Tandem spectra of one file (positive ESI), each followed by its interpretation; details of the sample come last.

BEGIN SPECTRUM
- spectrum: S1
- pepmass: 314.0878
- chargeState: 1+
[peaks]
* 108.045 -> 5 (C6H6NO+)
* 120.044 -> 16 (C7H6NO+ loss of C6H10O7)
* 120.083 -> 2
* 122.058 -> 2
* 134.024 -> 2
* 135.032 -> 3
* 136.039 -> 13 (C7H6NO2+ loss of C6H10O6)
* 136.073 -> 3
* 146.025 -> 6
* 148.039 -> 100 (C8H6NO2+ loss of C5H10O6)
* 149.044 -> 8
* 166.049 -> 54 (C8H8NO3+ loss of C5H8O5)
* 167.054 -> 11
* 180.066 -> 5 (C9H10NO3+ loss of C4H6O5)
* 181.070 -> 2
* 183.116 -> 2
* 197.124 -> 3
* 208.098 -> 2
* 227.117 -> 3
* 236.057 -> 4
* 236.095 -> 3
* 268.082 -> 2
* 279.042 -> 4
* 281.056 -> 22
* 296.078 -> 4
* 297.051 -> 3
* 297.085 -> 2
* 299.065 -> 11
* 299.102 -> 5
* 312.164 -> 4
END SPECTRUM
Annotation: Ion C13H16NO8+, likely [M+H]+ of C13H15NO8; structure open. Confidence 0.96. RT 176 s.
Possible structures for C13H15NO8 [M+H]+ (probability): CC(O)(CC(Nc1cc(C(=O)O)ccc1O)C(=O)O)C(=O)O: 0.17; O=CC(O)C(O)C(O)C(=O)CNc1c(O)cccc1C(=O)O (in silico): 0.03; something else: 0.80

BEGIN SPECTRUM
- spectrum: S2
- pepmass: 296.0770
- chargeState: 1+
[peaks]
* 101.062 -> 11
* 102.057 -> 10
* 103.053 -> 12 (C8H7+ loss of C5H7NO7)
* 104.049 -> 9 (C7H6N+ loss of C6H8O7)
* 107.048 -> 10 (C7H7O+ loss of C6H7NO6)
* 109.053 -> 13
* 110.068 -> 10
* 120.081 -> 19 (C8H10N+ loss of C5H4O7)
* 125.072 -> 10
* 129.101 -> 12
* 130.072 -> 12
* 132.079 -> 14 (C9H10N+ loss of C4H4O7)
* 134.060 -> 14 (C8H8NO+ loss of C5H6O6)
* 136.074 -> 10 (C8H10NO+ loss of C5H4O6)
* 137.061 -> 13 (C8H9O2+ loss of C5H5NO5)
* 145.065 -> 11 (C10H9O+ loss of C3H5NO6)
* 146.064 -> 14
* 146.095 -> 10 (C10H12N+ loss of C3H2O7)
* 148.034 -> 12
* 148.111 -> 14
* 150.055 -> 11 (C8H8NO2+ loss of C5H6O5)
* 150.091 -> 10 (C9H12NO+ loss of C4H2O6)
* 160.041 -> 10
* 180.101 -> 100 (C10H14NO2+ loss of C3O5)
* 181.103 -> 20
* 186.091 -> 10
* 188.102 -> 10
* 194.091 -> 9
* 221.133 -> 10
* 235.105 -> 10
* 244.055 -> 9
* 249.152 -> 9
* 250.106 -> 9
* 250.137 -> 11
* 252.099 -> 11
* 279.130 -> 11
END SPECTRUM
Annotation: Ion formula C13H14NO7+; adduct and structure open. Another ion of the same compound would help confirm this. Confidence 0.94. RT 177 s.

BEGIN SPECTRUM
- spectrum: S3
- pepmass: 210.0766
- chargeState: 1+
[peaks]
* 70.008 -> 3
* 103.015 -> 4
* 103.055 -> 3
* 104.063 -> 3
* 106.064 -> 3
* 107.051 -> 3
* 108.045 -> 56 (C6H6NO+ loss of C4H6O3)
* 109.049 -> 9
* 110.061 -> 9 (C6H8NO+ loss of C4H4O3)
* 118.065 -> 3
* 120.084 -> 3
* 121.063 -> 3
* 128.977 -> 3
* 130.063 -> 4
* 132.048 -> 4
* 133.070 -> 3
* 136.040 -> 100 (C7H6NO2+ loss of C3H6O2)
* 136.073 -> 4
* 137.044 -> 19
* 137.073 -> 5
* 138.076 -> 3
* 140.142 -> 3
* 148.034 -> 4
* 149.046 -> 3
* 150.059 -> 3
* 154.050 -> 4 (C7H8NO3+ loss of C3H4O)
* 160.074 -> 3
* 162.055 -> 3
* 164.071 -> 7 (C9H10NO2+ loss of CH2O2)
* 164.105 -> 3
* 183.032 -> 3
* 184.066 -> 3
* 192.066 -> 38 (C10H10NO3+ loss of H2O)
* 193.068 -> 9
* 208.018 -> 3
* 210.073 -> 3 (C10H12NO4+ precursor)
END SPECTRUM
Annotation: Ion formula C10H12NO4+; adduct and structure open. Confidence 1.00. RT 178 s.

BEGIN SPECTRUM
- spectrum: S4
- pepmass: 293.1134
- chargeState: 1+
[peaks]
* 108.047 -> 3
* 116.053 -> 2
* 120.077 -> 4
* 132.079 -> 2
* 148.112 -> 3
* 151.086 -> 3
* 155.077 -> 3
* 159.061 -> 2
* 160.041 -> 3
* 162.059 -> 2
* 167.071 -> 3
* 172.074 -> 5 (C11H10NO+ loss of C3H7NO4)
* 174.057 -> 4
* 176.073 -> 3
* 182.075 -> 3
* 192.066 -> 2
* 203.093 -> 5
* 204.031 -> 3
* 214.086 -> 10 (C13H12NO2+ loss of CH5NO3)
* 220.138 -> 2
* 222.046 -> 3
* 230.081 -> 7 (C13H12NO3+ loss of CH5NO2)
* 231.086 -> 5
* 232.097 -> 13 (C13H14NO3+ loss of CH3NO2)
* 233.095 -> 3
* 240.058 -> 4
* 247.148 -> 3
* 257.089 -> 4
* 258.076 -> 100 (C14H12NO4+ loss of H2O + NH3)
* 259.080 -> 16
* 260.084 -> 2
* 274.102 -> 3
* 275.103 -> 53 (C14H15N2O4+ loss of H2O)
* 276.090 -> 15
* 277.091 -> 5
* 293.112 -> 11 (C14H17N2O5+ precursor)
END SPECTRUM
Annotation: Ion formula C14H17N2O5+; adduct and structure open. Confidence 1.00. RT 193 s.

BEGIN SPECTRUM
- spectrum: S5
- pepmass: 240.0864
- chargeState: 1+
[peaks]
* 93.052 -> 3
* 106.064 -> 26 (C7H8N+ loss of C4H6O5)
* 107.037 -> 16
* 108.043 -> 4
* 110.071 -> 3
* 116.049 -> 3
* 117.066 -> 3
* 118.066 -> 4
* 129.095 -> 2
* 132.046 -> 5 (C8H6NO+ loss of C3H8O4)
* 134.023 -> 3
* 134.060 -> 28 (C8H8NO+ loss of C3H6O4)
* 135.031 -> 83
* 135.062 -> 3
* 136.040 -> 6 (C7H6NO2+ loss of C4H8O3)
* 144.081 -> 8 (C10H10N+ loss of CH4O5)
* 147.095 -> 2
* 148.018 -> 3
* 152.033 -> 2
* 152.093 -> 3
* 153.043 -> 30
* 153.100 -> 3
* 159.095 -> 3
* 160.025 -> 3
* 162.055 -> 100 (C9H8NO2+ loss of C2H6O3)
* 163.059 -> 16
* 168.084 -> 3
* 180.009 -> 5
* 180.066 -> 37 (C9H10NO3+ loss of C2H4O2)
* 181.072 -> 4
* 188.134 -> 2
* 193.040 -> 4
* 215.029 -> 3
* 221.129 -> 3
* 222.019 -> 3
* 222.077 -> 3
END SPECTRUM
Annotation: Ion formula C11H14NO5+; adduct and structure open. Confidence 1.00. RT 197 s.

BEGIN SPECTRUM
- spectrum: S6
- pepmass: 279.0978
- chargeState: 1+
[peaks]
* 110.070 -> 10
* 116.051 -> 10
* 118.064 -> 12 (C8H8N+ loss of C5H7NO5)
* 120.082 -> 49 (C8H10N+ loss of C5H5NO5)
* 132.047 -> 11
* 144.044 -> 43 (C9H6NO+ loss of C4H9NO4)
* 146.025 -> 15
* 146.060 -> 23 (C9H8NO+ loss of C4H7NO4)
* 160.038 -> 21 (C9H6NO2+ loss of C4H9NO3)
* 160.073 -> 17 (C10H10NO+ loss of C3H5NO4)
* 161.042 -> 18
* 170.059 -> 11 (C11H8NO+ loss of C2H7NO4)
* 172.039 -> 47 (C10H6NO2+ loss of C3H9NO3)
* 172.075 -> 12 (C11H10NO+ loss of C2H5NO4)
* 174.055 -> 33 (C10H8NO2+ loss of C3H7NO3)
* 188.034 -> 78 (C10H6NO3+ loss of C3H9NO2)
* 188.068 -> 23
* 189.036 -> 11
* 190.050 -> 12 (C10H8NO3+ loss of C3H7NO2)
* 198.055 -> 10 (C12H8NO2+ loss of CH7NO3)
* 200.033 -> 100 (C11H6NO3+ loss of C2H9NO2)
* 200.067 -> 15
* 201.038 -> 20
* 202.050 -> 18 (C11H8NO3+ loss of C2H7NO2)
* 206.046 -> 35 (C10H8NO4+ loss of C3H7NO)
* 217.060 -> 11 (C11H9N2O3+ loss of C2H6O2)
* 218.045 -> 45 (C11H8NO4+ loss of C2H7NO)
* 219.050 -> 14
* 220.063 -> 12
* 226.051 -> 11 (C13H8NO3+ loss of 2 H2O + NH3)
* 233.089 -> 13 (C12H13N2O3+ loss of CH2O2)
* 236.054 -> 15 (C11H10NO5+ loss of C2H5N)
* 243.079 -> 38
* 244.060 -> 25 (C13H10NO4+ loss of H2O + NH3)
* 261.087 -> 65 (C13H13N2O4+ loss of H2O)
* 262.089 -> 14
END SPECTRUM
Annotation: Ion formula C13H15N2O5+; adduct and structure open. Confidence 0.92. RT 204 s.

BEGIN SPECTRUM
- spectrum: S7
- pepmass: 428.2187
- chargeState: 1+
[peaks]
* 120.081 -> 2
* 124.074 -> 3
* 136.074 -> 3
* 138.092 -> 6 (C8H12NO+)
* 160.041 -> 3
* 182.081 -> 5 (C9H12NO3+)
* 227.119 -> 4
* 255.114 -> 20
* 256.116 -> 3
* 259.106 -> 3
* 273.124 -> 100
* 274.127 -> 19
* 275.132 -> 2
* 291.135 -> 10
* 393.110 -> 2
* 411.128 -> 2
END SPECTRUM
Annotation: Ion formula C23H30N3O5+; adduct and structure open. Confidence 0.97. RT 217 s.

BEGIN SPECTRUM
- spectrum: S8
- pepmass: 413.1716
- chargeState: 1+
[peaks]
* 115.055 -> 5 (C9H7+)
* 118.065 -> 5 (C8H8N+)
* 130.066 -> 5 (C9H8N+)
* 131.071 -> 5 (C6H11O3+)
* 132.081 -> 6 (C9H10N+)
* 133.065 -> 18 (C9H9O+)
* 134.066 -> 4
* 144.080 -> 17 (C10H10N+)
* 146.098 -> 7 (C10H12N+)
* 160.078 -> 5
* 162.090 -> 4 (C10H12NO+)
* 164.070 -> 8 (C9H10NO2+)
* 171.092 -> 6 (C11H11N2+)
* 172.075 -> 9 (C11H10NO+)
* 173.107 -> 4
* 176.069 -> 7 (C10H10NO2+)
* 188.072 -> 4
* 189.102 -> 4 (C11H13N2O+)
* 190.086 -> 73 (C11H12NO2+)
* 191.088 -> 8
* 199.087 -> 4
* 200.072 -> 7 (C12H10NO2+)
* 217.098 -> 15 (C12H13N2O2+ loss of C10H12O4)
* 218.082 -> 5 (C12H12NO3+ loss of C10H13NO3)
* 218.098 -> 5
* 235.108 -> 14 (C12H15N2O3+ loss of C10H10O3)
* 245.092 -> 40 (C13H13N2O3+ loss of C9H12O3)
* 246.100 -> 7
* 247.106 -> 4
* 255.110 -> 5 (C15H15N2O2+ loss of C7H10O4)
* 261.126 -> 5 (C19H17O+ loss of C3H8N2O5)
* 273.123 -> 12 (C15H17N2O3+ loss of C7H8O3)
* 291.098 -> 100
* 292.100 -> 14
* 377.078 -> 8
* 395.092 -> 4
END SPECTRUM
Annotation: Ion C22H25N2O6+, likely [M+H]+ of C22H24N2O6; structure open. Confidence 0.91. RT 225 s.
Possible structures for C22H24N2O6 [M+H]+ (probability): O=C(O)CN1C(=O)C(NC(CC(O)c2ccccc2)C(=O)O)CCc2ccccc21 (in silico): 0.21; something else: 0.79

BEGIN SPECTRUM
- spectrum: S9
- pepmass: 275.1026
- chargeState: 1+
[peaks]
* 91.056 -> 15
* 103.053 -> 5 (C8H7+ loss of C6H8N2O4)
* 110.060 -> 5 (C6H8NO+ loss of C8H7NO3)
* 129.071 -> 6 (C10H9+ loss of C4H6N2O4)
* 136.038 -> 5 (C7H6NO2+ loss of C7H9NO2)
* 137.054 -> 7 (C3H9N2O4+ loss of C11H6)
* 144.080 -> 5 (C10H10N+ loss of C4H5NO4)
* 159.059 -> 5
* 160.075 -> 5 (C10H10NO+ loss of C4H5NO3)
* 165.000 -> 29
* 168.998 -> 7
* 170.058 -> 6 (C11H8NO+ loss of C3H7NO3)
* 172.072 -> 5
* 174.098 -> 5
* 174.994 -> 6
* 184.075 -> 8 (C12H10NO+ loss of C2H5NO3)
* 185.076 -> 7
* 186.086 -> 8
* 187.084 -> 8
* 188.015 -> 5
* 188.071 -> 6 (C11H10NO2+ loss of C3H5NO2)
* 201.101 -> 16 (C12H13N2O+ loss of C2H2O3)
* 203.078 -> 6
* 213.067 -> 7 (C12H9N2O2+ loss of C2H6O2)
* 214.067 -> 10
* 215.081 -> 13 (C12H11N2O2+ loss of C2H4O2)
* 216.089 -> 11
* 228.064 -> 9 (C13H10NO3+ loss of CH5NO)
* 229.097 -> 100 (C13H13N2O2+ loss of CH2O2)
* 230.105 -> 18
* 256.062 -> 8
* 257.092 -> 57 (C14H13N2O3+ loss of H2O)
* 258.097 -> 5
* 259.071 -> 5 (C13H11N2O4+ loss of CH4)
* 260.051 -> 5
* 275.104 -> 15 (C14H15N2O4+ precursor)
END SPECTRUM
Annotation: Ion C14H15N2O4+, likely [M+H]+ of C14H14N2O4; structure open. Confidence 0.81. RT 225 s.

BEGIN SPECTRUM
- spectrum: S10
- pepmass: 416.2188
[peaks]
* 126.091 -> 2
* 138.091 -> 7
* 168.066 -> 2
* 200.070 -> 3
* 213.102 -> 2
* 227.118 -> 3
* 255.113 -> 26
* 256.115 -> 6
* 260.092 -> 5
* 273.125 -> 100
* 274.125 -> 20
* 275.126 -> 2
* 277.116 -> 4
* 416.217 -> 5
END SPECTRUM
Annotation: Not annotated. RT 231 s.

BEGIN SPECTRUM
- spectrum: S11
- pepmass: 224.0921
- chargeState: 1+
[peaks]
* 48.006 -> 3
* 69.970 -> 3
* 92.053 -> 4
* 103.976 -> 3
* 108.044 -> 38 (C6H6NO+ loss of C5H8O3)
* 108.067 -> 6
* 109.009 -> 3
* 109.050 -> 5
* 110.062 -> 5 (C6H8NO+ loss of C5H6O3)
* 121.094 -> 3
* 122.098 -> 3
* 136.039 -> 100 (C7H6NO2+ loss of C4H8O2)
* 137.043 -> 18
* 137.081 -> 3
* 148.085 -> 3
* 149.047 -> 6
* 149.134 -> 3
* 152.097 -> 3
* 154.052 -> 4
* 157.101 -> 3
* 158.106 -> 3
* 160.200 -> 3
* 161.058 -> 3
* 162.062 -> 3
* 163.086 -> 4
* 178.000 -> 3
* 178.087 -> 8 (C10H12NO2+ loss of CH2O2)
* 179.062 -> 4
* 180.100 -> 4
* 189.101 -> 3
* 199.084 -> 3
* 206.083 -> 47 (C11H12NO3+ loss of H2O)
* 207.084 -> 8
* 208.083 -> 4
* 216.151 -> 3
* 224.092 -> 7 (C11H14NO4+ precursor)
END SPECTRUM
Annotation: Ion C11H14NO4+, likely [M+H]+ of C11H13NO4; structure open. Confidence 0.95. RT 239 s.
Possible structures for C11H13NO4 [M+H]+ (probability): 5-(butanoylamino)-2-hydroxybenzoic acid, CCCC(=O)Nc1ccc(O)c(C(=O)O)c1: 0.48; 2-hydroxy-5-(2-methylpropanoylamino)benzoic acid, CC(C)C(=O)Nc1ccc(O)c(C(=O)O)c1: 0.06; something else: 0.46

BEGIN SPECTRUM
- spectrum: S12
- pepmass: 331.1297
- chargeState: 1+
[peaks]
* 108.081 -> 18 (C7H10N+)
* 109.084 -> 2
* 118.029 -> 2
* 146.024 -> 9
* 150.091 -> 3
* 168.102 -> 7 (C9H14NO2+ loss of C8H5NO3)
* 194.082 -> 8 (C10H12NO3+ loss of C7H7NO2)
* 197.108 -> 3
* 198.090 -> 2
* 198.110 -> 3
* 212.095 -> 4
* 218.084 -> 2
* 225.103 -> 9 (C14H13N2O+ loss of C3H6O4)
* 226.109 -> 5
* 253.096 -> 6 (C15H13N2O2+ loss of C2H6O3)
* 257.130 -> 7 (C15H17N2O2+ loss of C2H2O3)
* 269.127 -> 2
* 285.125 -> 8 (C16H17N2O3+ loss of CH2O2)
* 295.109 -> 35 (C17H15N2O3+ loss of 2 H2O)
* 296.113 -> 8
* 313.119 -> 100 (C17H17N2O4+ loss of H2O)
* 314.122 -> 19
* 315.127 -> 6
* 331.129 -> 17 (C17H19N2O5+ precursor)
END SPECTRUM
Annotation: Ion C17H19N2O5+, likely [M+H]+ of C17H18N2O5; structure open. Confidence 0.95. RT 244 s.

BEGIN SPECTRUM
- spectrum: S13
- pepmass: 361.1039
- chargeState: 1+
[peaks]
* 106.065 -> 5 (C7H8N+)
* 134.060 -> 11 (C8H8NO+)
* 135.030 -> 4 (C4H7O5+)
* 153.043 -> 2
* 162.055 -> 100 (C9H8NO2+ loss of C8H9NO5)
* 163.058 -> 10
* 180.066 -> 60 (C9H10NO3+ loss of C8H7NO4)
* 181.069 -> 6
* 341.112 -> 2
END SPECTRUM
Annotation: Ion C17H17N2O7+, likely [M+H]+ of C17H16N2O7; structure open. Confidence 0.91. RT 244 s.

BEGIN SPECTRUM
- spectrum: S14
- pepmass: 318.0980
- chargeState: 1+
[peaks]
* 95.062 -> 2
* 107.049 -> 3
* 108.044 -> 4 (C6H6NO+)
* 108.084 -> 2
* 108.872 -> 3
* 117.071 -> 2
* 121.026 -> 2
* 123.044 -> 100 (C7H7O2+ loss of C9H9NO4)
* 124.047 -> 11
* 136.039 -> 27 (C7H6NO2+ loss of C9H10O4)
* 137.059 -> 10 (C8H9O2+ loss of C8H7NO4)
* 154.050 -> 9 (C7H8NO3+ loss of C9H8O3)
* 154.077 -> 2
* 154.117 -> 3
* 157.096 -> 2
* 160.077 -> 3
* 165.054 -> 11 (C9H9O3+ loss of C7H7NO3)
* 167.096 -> 2
* 170.062 -> 3
* 171.085 -> 2
* 174.113 -> 2
* 177.099 -> 3
* 178.049 -> 7 (C9H8NO3+ loss of C7H8O3)
* 180.101 -> 3
* 192.068 -> 2
* 210.119 -> 3
* 211.086 -> 2
* 214.118 -> 2
* 231.121 -> 3
* 246.136 -> 3
* 252.034 -> 2
* 257.165 -> 3
* 282.113 -> 4
* 300.086 -> 8 (C16H14NO5+ loss of H2O)
* 301.091 -> 3
* 302.104 -> 3
END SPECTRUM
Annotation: Ion C16H16NO6+, likely [M+H]+ of C16H15NO6; structure open. Confidence 0.95. RT 247 s.
Possible structures for C16H15NO6 [M+H]+ (probability): O=C(CCc1ccc(O)c(O)c1)Nc1ccc(O)cc1C(=O)O: 0.29; something else: 0.71

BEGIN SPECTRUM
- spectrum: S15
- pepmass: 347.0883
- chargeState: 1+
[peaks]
* 120.045 -> 13 (C7H6NO+)
* 120.081 -> 2
* 148.039 -> 100 (C8H6NO2+ loss of C8H9NO5)
* 148.078 -> 3
* 149.042 -> 12
* 160.039 -> 10 (C9H6NO2+ loss of C7H9NO5)
* 166.050 -> 50 (C8H8NO3+ loss of C8H7NO4)
* 167.053 -> 4
* 227.076 -> 2
* 241.087 -> 2
* 309.085 -> 3
* 309.125 -> 6
* 327.096 -> 3
* 327.134 -> 4
* 328.138 -> 3
* 329.077 -> 3
* 345.181 -> 2
END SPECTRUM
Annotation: Ion C16H15N2O7+, likely [M+H]+ of C16H14N2O7; structure open. Confidence 0.95. RT 247 s.

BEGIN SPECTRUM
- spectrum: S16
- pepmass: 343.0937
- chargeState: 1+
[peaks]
* 120.044 -> 3
* 128.050 -> 3
* 132.044 -> 3
* 134.023 -> 5 (C7H4NO2+)
* 136.042 -> 4
* 136.075 -> 3
* 144.044 -> 5 (C9H6NO+ loss of C8H9NO5)
* 145.052 -> 4
* 146.025 -> 4
* 146.061 -> 29 (C9H8NO+ loss of C8H7NO5)
* 147.060 -> 4
* 148.041 -> 4
* 160.039 -> 7 (C9H6NO2+ loss of C8H9NO4)
* 162.055 -> 8 (C9H8NO2+ loss of C8H7NO4)
* 164.032 -> 3
* 171.054 -> 3
* 172.039 -> 46 (C10H6NO2+ loss of C7H9NO4)
* 173.042 -> 5
* 187.070 -> 3
* 211.086 -> 3
* 223.086 -> 3
* 225.070 -> 3
* 238.050 -> 3
* 263.081 -> 3
* 279.074 -> 6 (C16H11N2O3+ loss of CH2O2 + H2O)
* 307.073 -> 100 (C17H11N2O4+ loss of 2 H2O)
* 308.075 -> 19
* 309.081 -> 3
* 309.120 -> 7
* 323.067 -> 3
* 325.083 -> 73 (C17H13N2O5+ loss of H2O)
* 326.086 -> 13
* 327.087 -> 3
* 327.138 -> 5
* 328.110 -> 3
* 343.097 -> 7
END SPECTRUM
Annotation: Ion C17H15N2O6+, likely [M+H]+ of C17H14N2O6; structure open. Confidence 0.92. RT 248 s.

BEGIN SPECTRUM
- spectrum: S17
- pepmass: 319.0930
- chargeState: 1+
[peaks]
* 105.068 -> 5 (C8H9+)
* 108.046 -> 12 (C6H6NO+)
* 121.103 -> 12
* 123.044 -> 21 (C7H7O2+ loss of C8H8N2O4)
* 123.117 -> 6
* 136.039 -> 6 (C7H6NO2+ loss of C8H9NO4)
* 138.053 -> 5 (C7H8NO2+ loss of C8H7NO4)
* 154.050 -> 6 (C7H8NO3+ loss of C8H7NO3)
* 159.088 -> 4
* 180.103 -> 7
* 182.060 -> 6 (C12H8NO+ loss of C3H7NO5)
* 184.075 -> 7 (C12H10NO+ loss of C3H5NO5)
* 185.072 -> 5 (C11H9N2O+ loss of C4H6O5)
* 196.094 -> 12
* 199.086 -> 20 (C12H11N2O+ loss of C3H4O5)
* 210.055 -> 6 (C13H8NO2+ loss of C2H7NO4)
* 211.087 -> 7 (C13H11N2O+ loss of C2H4O5)
* 212.070 -> 8 (C13H10NO2+ loss of C2H5NO4)
* 213.066 -> 8 (C12H9N2O2+ loss of C3H6O4)
* 227.081 -> 37 (C13H11N2O2+ loss of C2H4O4)
* 228.083 -> 6
* 239.081 -> 14 (C14H11N2O2+ loss of CH4O4)
* 240.085 -> 4
* 241.059 -> 10 (C13H9N2O3+ loss of C2H6O3)
* 245.093 -> 6 (C13H13N2O3+ loss of C2H2O3)
* 246.130 -> 5
* 255.078 -> 88 (C14H11N2O3+ loss of CH2O2 + H2O)
* 256.079 -> 15
* 273.091 -> 10
* 274.090 -> 4
* 283.071 -> 71 (C15H11N2O4+ loss of 2 H2O)
* 283.118 -> 5
* 284.073 -> 10
* 301.083 -> 100 (C15H13N2O5+ loss of H2O)
* 302.085 -> 11
* 319.094 -> 19 (C15H15N2O6+ precursor)
END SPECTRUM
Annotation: Ion C15H15N2O6+, likely [M+H]+ of C15H14N2O6; structure open. Confidence 0.95. RT 254 s.

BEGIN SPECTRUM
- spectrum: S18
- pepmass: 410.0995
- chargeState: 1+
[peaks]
* 120.082 -> 2
* 160.039 -> 3
* 178.049 -> 3
* 229.061 -> 4
* 239.045 -> 5 (C13H7N2O3+ loss of C7H9NO4)
* 240.053 -> 4
* 264.078 -> 2
* 273.068 -> 2
* 274.096 -> 3
* 290.091 -> 5 (C17H12N3O2+ loss of C3H4O5)
* 292.070 -> 4
* 301.062 -> 5
* 302.091 -> 3
* 318.088 -> 6 (C18H12N3O3+ loss of C2H4O4)
* 320.068 -> 16 (C17H10N3O4+ loss of C3H6O3)
* 321.072 -> 3
* 329.059 -> 4
* 330.087 -> 13 (C19H12N3O3+ loss of CH4O4)
* 331.076 -> 5
* 332.071 -> 2
* 338.079 -> 3
* 346.082 -> 13 (C19H12N3O4+ loss of CH2O2 + H2O)
* 347.076 -> 3
* 357.051 -> 4
* 374.078 -> 100 (C20H12N3O5+ loss of 2 H2O)
* 375.081 -> 20
* 376.085 -> 3
* 392.088 -> 77 (C20H14N3O6+ loss of H2O)
* 393.091 -> 19
* 394.093 -> 4
* 410.098 -> 17 (C20H16N3O7+ precursor)
END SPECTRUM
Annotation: Ion C20H16N3O7+, likely [M+H]+ of C20H15N3O7; structure open. Confidence 0.97. RT 258 s.

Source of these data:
Source: Homo sapiens
Mass spectrometer: maXis
Study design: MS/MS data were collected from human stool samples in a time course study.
This injection: method: maXis instrument, MS/MS; material: stool
Project: Human Stool Study from Human Stool
Keywords: Human, Time Course, Stool
Repository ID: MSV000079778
